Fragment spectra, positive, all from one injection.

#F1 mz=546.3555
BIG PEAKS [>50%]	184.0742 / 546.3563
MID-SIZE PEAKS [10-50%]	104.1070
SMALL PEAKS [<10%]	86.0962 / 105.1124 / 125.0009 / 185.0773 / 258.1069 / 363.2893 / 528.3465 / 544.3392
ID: [M+H]+ of LPC 20:3, C28H52NO7P (rule-based lipid annotation). The chain is known only by its carbons and double bonds. Retention time: 498 s.
Annotated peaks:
546.3563 = C28H53NO7P+ (precursor)
528.3465 = C28H51NO6P+ loss of H2O
363.2893 = C23H39O3+ loss of C5H14NO4P
184.0742 = C5H15NO4P+
125.0009 = C2H6O4P+
104.1070 = C5H14NO+

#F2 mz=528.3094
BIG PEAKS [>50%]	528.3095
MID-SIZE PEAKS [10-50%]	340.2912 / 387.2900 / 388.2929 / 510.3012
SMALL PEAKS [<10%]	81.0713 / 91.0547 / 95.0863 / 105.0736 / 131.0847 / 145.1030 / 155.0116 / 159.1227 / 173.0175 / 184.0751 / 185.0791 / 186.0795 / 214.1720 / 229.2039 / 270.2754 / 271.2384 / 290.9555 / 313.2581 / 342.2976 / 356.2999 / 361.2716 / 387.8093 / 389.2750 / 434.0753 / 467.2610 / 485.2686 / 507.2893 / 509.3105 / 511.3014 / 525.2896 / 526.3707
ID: Composition C27H47NO7P+; not identified further. Likely class: Glycerophospholipids. Retention time: 500 s.
Annotated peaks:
528.3095 = C27H47NO7P+ (precursor)
510.3012 = C27H45NO6P+ loss of H2O
485.2686 = C25H42O7P+ loss of C2H5N
387.2900 = C25H39O3+ loss of C2H8NO4P
184.0751 = C5H15NO4P+
155.0116 = C3H8O5P+
95.0863 = C7H11+
91.0547 = C7H7+

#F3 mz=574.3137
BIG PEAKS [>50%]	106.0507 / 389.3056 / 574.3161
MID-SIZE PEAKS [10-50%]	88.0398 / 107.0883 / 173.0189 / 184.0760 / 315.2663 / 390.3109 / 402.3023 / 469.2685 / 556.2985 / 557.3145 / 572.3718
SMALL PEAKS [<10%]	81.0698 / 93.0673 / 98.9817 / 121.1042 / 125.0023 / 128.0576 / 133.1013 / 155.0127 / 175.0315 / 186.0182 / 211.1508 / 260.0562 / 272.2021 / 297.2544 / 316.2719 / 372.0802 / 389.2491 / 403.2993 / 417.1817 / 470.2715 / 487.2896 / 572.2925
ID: [M+H]+ of LPS 22:4, C28H48NO9P. Retention time: 512 s.
Annotated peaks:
574.3161 = C28H49NO9P+ (precursor)
557.3145 = C28H48NO8P+•
403.2993 = C22H44O4P+ loss of C6H5NO5
402.3023 = C25H40NO3+ loss of C3H9O6P
389.3056 = C25H41O3+ loss of C3H8NO6P
272.2021 = C18H26NO+
260.0562 = C13H10NO5+
184.0760 = C12H10NO+
133.1013 = C10H13+
106.0507 = C3H8NO3+
88.0398 = C3H6NO2+
81.0698 = C6H9+

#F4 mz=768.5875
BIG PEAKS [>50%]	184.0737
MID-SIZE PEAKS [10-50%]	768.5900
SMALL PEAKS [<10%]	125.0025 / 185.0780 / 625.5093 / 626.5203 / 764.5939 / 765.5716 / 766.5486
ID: [M+H]+ of PC O-36:4, C44H82NO7P (rule-based lipid annotation). Sum composition; the individual chains are not resolved. Retention time: 712 s.
Annotated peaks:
768.5900 = C44H83NO7P+ (precursor)
184.0737 = C5H15NO4P+

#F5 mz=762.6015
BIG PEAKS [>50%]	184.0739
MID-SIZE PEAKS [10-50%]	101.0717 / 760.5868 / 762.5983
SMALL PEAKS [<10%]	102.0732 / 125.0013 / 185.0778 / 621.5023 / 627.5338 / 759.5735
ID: PC 34:0, C42H84NO8P, [M+H]+; phosphatidylcholine by its class-specific fragments. Retention time: 752 s.
Annotated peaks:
762.5983 = C42H85NO8P+ (precursor)
184.0739 = C5H15NO4P+
125.0013 = C2H6O4P+

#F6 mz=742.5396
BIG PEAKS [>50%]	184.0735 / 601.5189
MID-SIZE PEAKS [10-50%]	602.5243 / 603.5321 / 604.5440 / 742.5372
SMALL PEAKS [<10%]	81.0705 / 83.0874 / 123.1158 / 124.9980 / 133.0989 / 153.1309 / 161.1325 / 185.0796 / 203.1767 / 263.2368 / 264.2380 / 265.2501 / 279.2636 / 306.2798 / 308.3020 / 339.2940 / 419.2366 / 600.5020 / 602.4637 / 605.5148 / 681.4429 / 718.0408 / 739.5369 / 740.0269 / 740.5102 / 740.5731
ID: Composition C41H77NO8P+; not identified further. Likely class: Glycerophospholipids. Retention time: 697 s.
Annotated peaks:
742.5372 = C41H77NO8P+ (precursor)
601.5189 = C39H69O4+ loss of C2H8NO4P
306.2798 = C20H36NO+
263.2368 = C18H31O+
184.0735 = C5H15NO4P+
81.0705 = C6H9+

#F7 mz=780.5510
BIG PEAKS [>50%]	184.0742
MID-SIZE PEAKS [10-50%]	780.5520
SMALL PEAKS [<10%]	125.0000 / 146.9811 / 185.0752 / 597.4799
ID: C44H79NO8P+; most likely C44H78NO8P as [M+H]+. No structure assigned. Likely class: Glycerophospholipids. Retention time: 644 s.
Annotated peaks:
780.5520 = C44H79NO8P+ (precursor)
184.0742 = C5H15NO4P+
125.0000 = C2H6O4P+

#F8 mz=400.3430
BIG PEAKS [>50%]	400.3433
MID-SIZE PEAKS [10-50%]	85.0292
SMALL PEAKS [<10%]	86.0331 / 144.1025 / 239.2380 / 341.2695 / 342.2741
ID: Level 3: CAR 16:0 | C23H45NO4 | [M+H]+. Retention time: 512 s.
Annotated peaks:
400.3433 = C23H46NO4+ (precursor)
341.2695 = C20H37O4+ loss of C3H9N
239.2380 = C16H31O+ loss of C7H15NO3
144.1025 = C7H14NO2+
85.0292 = C4H5O2+

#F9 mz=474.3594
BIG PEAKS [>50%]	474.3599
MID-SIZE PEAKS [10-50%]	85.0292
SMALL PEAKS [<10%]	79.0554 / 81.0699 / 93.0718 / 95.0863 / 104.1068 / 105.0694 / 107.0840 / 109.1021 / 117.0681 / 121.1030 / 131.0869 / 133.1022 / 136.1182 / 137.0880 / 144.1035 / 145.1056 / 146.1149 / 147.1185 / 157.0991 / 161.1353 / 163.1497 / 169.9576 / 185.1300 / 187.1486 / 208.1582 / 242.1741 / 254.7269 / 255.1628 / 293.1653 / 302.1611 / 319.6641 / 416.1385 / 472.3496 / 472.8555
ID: Composition C29H48NO4+; not identified further. Retention time: 508 s.
Annotated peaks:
474.3599 = C29H48NO4+ (precursor)
187.1486 = C14H19+
163.1497 = C12H19+
144.1035 = C7H14NO2+
133.1022 = C10H13+
131.0869 = C10H11+
109.1021 = C8H13+
105.0694 = C8H9+
104.1068 = C5H14NO+
95.0863 = C7H11+
85.0292 = C4H5O2+
81.0699 = C6H9+
79.0554 = C6H7+

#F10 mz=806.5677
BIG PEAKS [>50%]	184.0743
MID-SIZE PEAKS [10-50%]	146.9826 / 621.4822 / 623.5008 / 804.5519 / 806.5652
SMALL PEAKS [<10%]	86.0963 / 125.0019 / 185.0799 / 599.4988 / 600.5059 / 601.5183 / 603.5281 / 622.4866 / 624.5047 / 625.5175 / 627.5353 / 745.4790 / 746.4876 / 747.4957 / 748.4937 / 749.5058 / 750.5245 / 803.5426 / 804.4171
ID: C46H81NO8P+; most likely C46H80NO8P as [M+H]+. No structure assigned. Likely class: Glycerophospholipids. Retention time: 691 s.
Annotated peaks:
806.5652 = C46H81NO8P+ (precursor)
748.4937 = C42H71NO8P+ loss of C4H10
747.4957 = C43H72O8P+ loss of C3H9N
625.5175 = C34H74O7P+ loss of C12H7NO
601.5183 = C39H69O4+
184.0743 = C5H15NO4P+
86.0963 = C5H12N+

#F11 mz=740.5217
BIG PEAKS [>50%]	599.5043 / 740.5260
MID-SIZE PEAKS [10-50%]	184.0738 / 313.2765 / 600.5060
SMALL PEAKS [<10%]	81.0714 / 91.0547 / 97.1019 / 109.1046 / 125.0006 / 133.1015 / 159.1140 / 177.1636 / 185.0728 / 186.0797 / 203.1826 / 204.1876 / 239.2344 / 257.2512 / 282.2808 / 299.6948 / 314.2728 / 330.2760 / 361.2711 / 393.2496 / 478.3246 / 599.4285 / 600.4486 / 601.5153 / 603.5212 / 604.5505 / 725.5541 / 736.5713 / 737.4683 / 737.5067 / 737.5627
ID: Composition C41H75NO8P+; not identified further. Retention time: 630 s.
Annotated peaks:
740.5260 = C41H75NO8P+ (precursor)
599.5043 = C39H67O4+ loss of C2H8NO4P
313.2765 = C19H37O3+
282.2808 = C18H36NO+
184.0738 = C5H15NO4P+
133.1015 = C10H13+

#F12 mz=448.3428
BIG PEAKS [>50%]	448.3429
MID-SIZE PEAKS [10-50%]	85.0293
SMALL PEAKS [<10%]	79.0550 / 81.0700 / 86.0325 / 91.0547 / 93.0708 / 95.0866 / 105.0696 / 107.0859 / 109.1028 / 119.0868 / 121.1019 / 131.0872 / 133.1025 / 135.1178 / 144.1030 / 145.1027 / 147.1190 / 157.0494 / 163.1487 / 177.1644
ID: C27H45NO4, [M+H]+: CAR 20:4 or an isomer (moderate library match). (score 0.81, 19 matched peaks). Retention time: 499 s.
Annotated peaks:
448.3429 = C27H46NO4+ (precursor)
177.1644 = C13H21+
163.1487 = C12H19+
157.0494 = C7H9O4+
145.1027 = C11H13+
144.1030 = C7H14NO2+
135.1178 = C10H15+
133.1025 = C10H13+
121.1019 = C9H13+
119.0868 = C9H11+
107.0859 = C8H11+
105.0696 = C8H9+
95.0866 = C7H11+
93.0708 = C7H9+
91.0547 = C7H7+
85.0293 = C4H5O2+
81.0700 = C6H9+
79.0550 = C6H7+

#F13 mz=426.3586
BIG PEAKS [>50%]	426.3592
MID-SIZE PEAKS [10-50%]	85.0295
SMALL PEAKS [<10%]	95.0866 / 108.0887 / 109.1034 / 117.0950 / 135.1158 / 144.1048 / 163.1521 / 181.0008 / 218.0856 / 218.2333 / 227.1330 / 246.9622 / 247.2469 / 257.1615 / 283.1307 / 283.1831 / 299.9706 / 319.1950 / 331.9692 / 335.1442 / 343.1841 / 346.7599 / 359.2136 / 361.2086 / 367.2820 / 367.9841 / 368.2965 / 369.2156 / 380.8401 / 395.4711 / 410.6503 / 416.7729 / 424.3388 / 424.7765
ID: Composition C25H48NO4+; not identified further. Retention time: 523 s.
Annotated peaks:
426.3592 = C25H48NO4+ (precursor)
95.0866 = C7H11+
85.0295 = C4H5O2+

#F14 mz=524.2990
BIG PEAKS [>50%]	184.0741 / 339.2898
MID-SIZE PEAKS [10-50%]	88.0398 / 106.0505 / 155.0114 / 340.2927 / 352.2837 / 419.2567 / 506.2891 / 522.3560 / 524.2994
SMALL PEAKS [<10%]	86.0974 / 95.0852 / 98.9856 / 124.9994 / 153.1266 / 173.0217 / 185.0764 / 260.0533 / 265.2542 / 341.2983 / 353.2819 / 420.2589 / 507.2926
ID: C24H47NO9P+; most likely C24H46NO9P as [M+H]+. No structure assigned. Likely class: Glycerophospholipids. Retention time: 502 s.
Annotated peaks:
524.2994 = C24H47NO9P+ (precursor)
506.2891 = C24H45NO8P+ loss of H2O
419.2567 = C21H40O6P+ loss of C3H7NO3
339.2898 = C21H39O3+ loss of C3H8NO6P
265.2542 = C18H33O+
260.0533 = C6H15NO8P+
184.0741 = C5H15NO4P+
173.0217 = C3H10O6P+
155.0114 = C3H8O5P+
124.9994 = C2H6O4P+
106.0505 = C3H8NO3+
88.0398 = C3H6NO2+

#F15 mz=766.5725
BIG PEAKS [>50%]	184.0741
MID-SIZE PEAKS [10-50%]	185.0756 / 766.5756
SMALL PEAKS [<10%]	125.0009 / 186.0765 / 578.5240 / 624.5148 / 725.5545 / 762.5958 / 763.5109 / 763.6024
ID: Lipid: PC O-36:5 (C44H80NO7P, [M+H]+). Retention time: 636 s.
Annotated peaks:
766.5756 = C44H81NO7P+ (precursor)
184.0741 = C5H15NO4P+

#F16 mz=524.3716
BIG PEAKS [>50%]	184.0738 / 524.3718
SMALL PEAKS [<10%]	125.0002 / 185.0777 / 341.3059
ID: Composition C26H55NO7P+; not identified further. Retention time: 533 s.
Annotated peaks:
524.3718 = C26H55NO7P+ (precursor)
184.0738 = C5H15NO4P+
125.0002 = C2H6O4P+

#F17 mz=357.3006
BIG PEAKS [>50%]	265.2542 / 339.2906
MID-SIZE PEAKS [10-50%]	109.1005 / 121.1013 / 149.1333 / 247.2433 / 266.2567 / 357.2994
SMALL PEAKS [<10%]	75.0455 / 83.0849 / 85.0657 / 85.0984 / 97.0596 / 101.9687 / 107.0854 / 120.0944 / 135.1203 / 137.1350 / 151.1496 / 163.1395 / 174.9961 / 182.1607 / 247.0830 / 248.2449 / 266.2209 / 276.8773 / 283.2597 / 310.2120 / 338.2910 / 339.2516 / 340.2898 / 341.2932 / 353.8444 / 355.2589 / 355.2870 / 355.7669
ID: C21H40O4, [M+H]+: MG 18:1 or an isomer (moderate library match). The chain is known only by its carbons and double bonds. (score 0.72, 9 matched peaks). Retention time: 616 s.
Annotated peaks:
357.2994 = C21H41O4+ (precursor)
339.2906 = C21H39O3+ loss of H2O
265.2542 = C18H33O+ loss of C3H8O3
247.2433 = C18H31+ loss of C3H10O4
149.1333 = C11H17+
121.1013 = C9H13+

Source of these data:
Sample origin: Mus musculus
MS platform: maXis
Preparation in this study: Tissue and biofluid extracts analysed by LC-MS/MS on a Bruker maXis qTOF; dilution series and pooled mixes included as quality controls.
This injection: treatment: poly I:C, Streptococcus; material: placenta
Data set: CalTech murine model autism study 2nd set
